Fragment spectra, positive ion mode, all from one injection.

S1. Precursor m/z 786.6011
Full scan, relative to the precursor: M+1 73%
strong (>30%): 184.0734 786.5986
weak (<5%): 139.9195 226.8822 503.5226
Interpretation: [M+H]+ of PC 36:2, C44H84NO8P (rule-based lipid annotation). Eluted at 9.8 min. Energy setting: 21.
Fragment ions: 184.0734 = C5H15NO4P+ | 786.5986 = C44H85NO8P+ (precursor)

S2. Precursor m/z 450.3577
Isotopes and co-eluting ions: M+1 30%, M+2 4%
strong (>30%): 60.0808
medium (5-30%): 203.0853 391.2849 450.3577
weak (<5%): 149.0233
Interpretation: The ion is C27H48NO4+. Eluted at 9.8 min. Energy setting: 21.
Fragment ions: 60.0808 = C3H10N+ | 149.0233 = C8H5O3+ | 391.2849 = C24H39O4+ | 450.3577 = C27H48NO4+ (precursor)

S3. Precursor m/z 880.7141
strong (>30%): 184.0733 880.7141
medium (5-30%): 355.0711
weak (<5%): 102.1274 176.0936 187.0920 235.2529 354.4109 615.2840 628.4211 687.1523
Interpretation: Lipid: PC O-44:4 (C52H98NO7P, [M+H]+). Eluted at 9.8 min. Energy setting: 21.
Fragment ions: 102.1274 = C6H16N+ | 184.0733 = C5H15NO4P+ | 880.7141 = C52H99NO7P+ (precursor)

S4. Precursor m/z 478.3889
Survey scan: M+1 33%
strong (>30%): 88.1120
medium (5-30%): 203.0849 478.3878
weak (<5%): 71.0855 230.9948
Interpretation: Tentative composition C29H52NO4+. Eluted at 9.8 min. Energy setting: 21.
Fragment ions: 71.0855 = C5H11+ | 88.1120 = C5H14N+ | 478.3878 = C29H52NO4+ (precursor)

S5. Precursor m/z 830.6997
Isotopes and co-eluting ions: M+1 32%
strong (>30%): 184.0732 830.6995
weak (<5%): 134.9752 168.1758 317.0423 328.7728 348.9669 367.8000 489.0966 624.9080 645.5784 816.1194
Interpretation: Level 3: PC O-40:1 | C48H96NO7P | [M+H]+. Only the total of carbons and double bonds is known. Eluted at 9.8 min. Energy setting: 21.
Fragment ions: 184.0732 = C5H15NO4P+ | 830.6995 = C48H97NO7P+ (precursor)

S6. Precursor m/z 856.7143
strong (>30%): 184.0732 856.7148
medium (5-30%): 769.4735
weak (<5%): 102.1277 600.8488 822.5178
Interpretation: Level 3: PC O-42:2 | C50H98NO7P | [M+H]+. Eluted at 9.8 min. Energy setting: 21.
Fragment ions: 102.1277 = C6H16N+ | 184.0732 = C5H15NO4P+ | 856.7148 = C50H99NO7P+ (precursor)

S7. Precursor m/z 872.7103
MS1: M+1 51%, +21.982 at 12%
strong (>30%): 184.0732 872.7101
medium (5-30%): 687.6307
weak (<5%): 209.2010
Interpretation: [M+H]+ of PC 42:1, C50H98NO8P (rule-based lipid annotation). Eluted at 9.8 min. Energy setting: 21.
Fragment ions: 184.0732 = C5H15NO4P+ | 872.7101 = C50H99NO8P+ (precursor)

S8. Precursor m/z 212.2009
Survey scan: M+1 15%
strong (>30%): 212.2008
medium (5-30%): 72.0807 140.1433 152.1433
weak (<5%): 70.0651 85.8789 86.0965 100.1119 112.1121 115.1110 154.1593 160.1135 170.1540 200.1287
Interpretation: The ion is C13H26NO+. Eluted at 9.8 min. Energy setting: 21.
Fragment ions: 70.0651 = C4H8N+ | 72.0807 = C4H10N+ | 86.0965 = C5H12N+ | 100.1119 = C6H14N+ | 112.1121 = C7H14N+ | 115.1110 = C7H15O+ | 140.1433 = C9H18N+ | 152.1433 = C10H18N+ | 154.1593 = C10H20N+ | 170.1540 = C10H20NO+ | 212.2008 = C13H26NO+ (precursor)

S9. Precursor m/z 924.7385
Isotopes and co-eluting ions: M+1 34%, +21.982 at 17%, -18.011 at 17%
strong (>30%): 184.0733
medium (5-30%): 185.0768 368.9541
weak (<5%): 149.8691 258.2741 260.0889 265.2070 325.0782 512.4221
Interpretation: Fragments are those of a phosphatidylcholine. Mass fits PC 46:3, C54H102NO8P, as [M+H]+. Eluted at 9.8 min. Energy setting: 21.
Fragment ions: 184.0733 = C5H15NO4P+ | 512.4221 = C30H59NO3P+

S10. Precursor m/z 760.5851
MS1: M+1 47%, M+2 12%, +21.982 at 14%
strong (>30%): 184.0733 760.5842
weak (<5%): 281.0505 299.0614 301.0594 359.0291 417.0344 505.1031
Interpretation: Lipid: PC 34:1 (C42H82NO8P, [M+H]+). Eluted at 9.8 min. Energy setting: 21.
Fragment ions: 184.0733 = C5H15NO4P+ | 760.5842 = C42H83NO8P+ (precursor)

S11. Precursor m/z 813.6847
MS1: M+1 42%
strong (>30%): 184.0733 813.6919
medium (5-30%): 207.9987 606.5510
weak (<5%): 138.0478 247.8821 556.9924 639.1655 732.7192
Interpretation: sphingomyelin; SM 42:2;O2; C47H93N2O6P; [M+H]+. Eluted at 9.8 min. Energy setting: 21.
Fragment ions: 184.0733 = C5H15NO4P+ | 813.6919 = C47H94N2O6P+ (precursor)

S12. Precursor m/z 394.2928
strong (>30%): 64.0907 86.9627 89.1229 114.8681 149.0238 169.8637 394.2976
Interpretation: No annotation. Eluted at 9.9 min. Energy setting: 21.

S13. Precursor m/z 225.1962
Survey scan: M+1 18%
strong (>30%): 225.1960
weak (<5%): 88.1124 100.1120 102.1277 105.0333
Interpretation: C13H24N2O, seen as [M+H]+; assigned to Dicyclohexylurea, O=C(NC1CCCCC1)NC1CCCCC1. Class: Organic carbonic acids and derivatives. Eluted at 9.9 min. Energy setting: 21.
Structure candidates for C13H24N2O [M+H]+, most likely first: 0.92 Dicyclohexylurea, O=C(NC1CCCCC1)NC1CCCCC1 | 0.08 other
Fragment ions: 88.1124 = C5H14N+ | 100.1120 = C6H14N+ (*NC1CCCCC1) | 102.1277 = C6H16N+ | 105.0333 = C7H5O+ | 225.1960 = C13H25N2O+ (precursor)

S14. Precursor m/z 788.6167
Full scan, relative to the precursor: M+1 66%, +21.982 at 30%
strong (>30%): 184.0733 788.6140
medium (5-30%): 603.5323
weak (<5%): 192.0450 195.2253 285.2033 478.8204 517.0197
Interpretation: Level 3: PC 36:1 | C44H86NO8P | [M+H]+. Sum composition; the individual chains are not resolved. Eluted at 9.9 min. Energy setting: 21.
Fragment ions: 184.0733 = C5H15NO4P+ | 788.6140 = C44H87NO8P+ (precursor)

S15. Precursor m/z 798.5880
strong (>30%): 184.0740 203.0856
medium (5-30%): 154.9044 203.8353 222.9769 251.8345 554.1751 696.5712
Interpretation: Unknown. Eluted at 9.9 min. Energy setting: 21.

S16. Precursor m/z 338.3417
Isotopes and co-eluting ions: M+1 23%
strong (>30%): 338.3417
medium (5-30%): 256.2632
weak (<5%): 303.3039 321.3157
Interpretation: The ion is C22H44NO+. Eluted at 9.9 min. Energy setting: 21.
Fragment ions: 256.2632 = C16H34NO+ | 303.3039 = C22H39+ | 321.3157 = C22H41O+ | 338.3417 = C22H44NO+ (precursor)

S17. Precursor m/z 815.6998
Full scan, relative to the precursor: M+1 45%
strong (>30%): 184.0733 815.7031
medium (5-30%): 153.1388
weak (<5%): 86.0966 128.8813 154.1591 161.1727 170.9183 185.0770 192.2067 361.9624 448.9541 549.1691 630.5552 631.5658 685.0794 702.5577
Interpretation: Level 3: SM 42:1;O2 | C47H95N2O6P | [M+H]+. Eluted at 9.9 min. Energy setting: 21.
Fragment ions: 153.1388 = C9H17N2+ | 184.0733 = C5H15NO4P+ | 815.7031 = C47H96N2O6P+ (precursor)

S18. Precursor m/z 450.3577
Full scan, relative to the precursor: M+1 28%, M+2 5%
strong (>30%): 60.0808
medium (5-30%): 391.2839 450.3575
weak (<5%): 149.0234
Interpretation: The ion is C27H48NO4+. Eluted at 9.9 min. Energy setting: 21.
Fragment ions: 60.0808 = C3H10N+ | 391.2839 = C24H39O4+ | 450.3575 = C27H48NO4+ (precursor)

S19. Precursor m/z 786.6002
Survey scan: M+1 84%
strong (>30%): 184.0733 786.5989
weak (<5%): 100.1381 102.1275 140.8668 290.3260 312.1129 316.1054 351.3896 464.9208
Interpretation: PC 36:2, C44H84NO8P, [M+H]+; phosphatidylcholine by its class-specific fragments. Eluted at 9.9 min. Energy setting: 21.
Fragment ions: 184.0733 = C5H15NO4P+ | 786.5989 = C44H85NO8P+ (precursor)

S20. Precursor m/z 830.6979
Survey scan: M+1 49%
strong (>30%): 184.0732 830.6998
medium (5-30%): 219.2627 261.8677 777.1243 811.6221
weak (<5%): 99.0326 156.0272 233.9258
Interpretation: ether phosphatidylcholine; PC O-40:1; C48H96NO7P; [M+H]+. Eluted at 10.0 min. Energy setting: 21.
Fragment ions: 184.0732 = C5H15NO4P+ | 830.6998 = C48H97NO7P+ (precursor)

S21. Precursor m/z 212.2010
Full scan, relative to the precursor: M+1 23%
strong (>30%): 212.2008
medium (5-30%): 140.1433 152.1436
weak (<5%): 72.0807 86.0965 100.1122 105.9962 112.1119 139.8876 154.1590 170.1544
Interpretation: The ion is C13H26NO+. Eluted at 10.0 min. Energy setting: 21.
Fragment ions: 72.0807 = C4H10N+ | 86.0965 = C5H12N+ | 100.1122 = C6H14N+ | 112.1119 = C7H14N+ | 140.1433 = C9H18N+ | 152.1436 = C10H18N+ | 154.1590 = C10H20N+ | 170.1544 = C10H20NO+ | 212.2008 = C13H26NO+ (precursor)

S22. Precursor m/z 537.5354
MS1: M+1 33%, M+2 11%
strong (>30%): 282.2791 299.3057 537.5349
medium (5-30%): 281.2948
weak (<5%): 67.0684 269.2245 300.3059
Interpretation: The ion is C34H69N2O2+. Class: Fatty Acyls. Eluted at 10.0 min. Energy setting: 21.
Fragment ions: 281.2948 = C18H37N2+ | 282.2791 = C18H36NO+ | 299.3057 = C18H39N2O+ | 537.5349 = C34H69N2O2+ (precursor)

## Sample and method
Organism or sample type: Homo sapiens; human cytomegalovirus
Instrument: Thermo Orbitrap Exploris 240
Sample: material: cultured primary fibroblast cells; strain: primary human foreskin fibroblasts (HFF); dose: 100 ug/mL; treatment: HCMV infection with phosphonoacetic acid; time: 72 hours post infection; method: positive mode, reversed phase C18
Title: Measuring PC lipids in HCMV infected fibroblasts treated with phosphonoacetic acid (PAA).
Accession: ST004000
